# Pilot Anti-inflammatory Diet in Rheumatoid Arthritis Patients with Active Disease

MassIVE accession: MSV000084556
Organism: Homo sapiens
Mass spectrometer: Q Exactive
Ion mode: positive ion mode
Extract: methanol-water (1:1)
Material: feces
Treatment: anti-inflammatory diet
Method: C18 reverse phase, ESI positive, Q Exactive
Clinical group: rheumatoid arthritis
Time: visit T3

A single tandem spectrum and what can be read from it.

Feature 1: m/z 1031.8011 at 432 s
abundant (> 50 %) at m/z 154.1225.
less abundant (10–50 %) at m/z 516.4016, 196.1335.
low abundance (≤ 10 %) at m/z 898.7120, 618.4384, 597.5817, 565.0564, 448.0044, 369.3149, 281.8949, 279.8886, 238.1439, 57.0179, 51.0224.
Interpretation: Unknown.
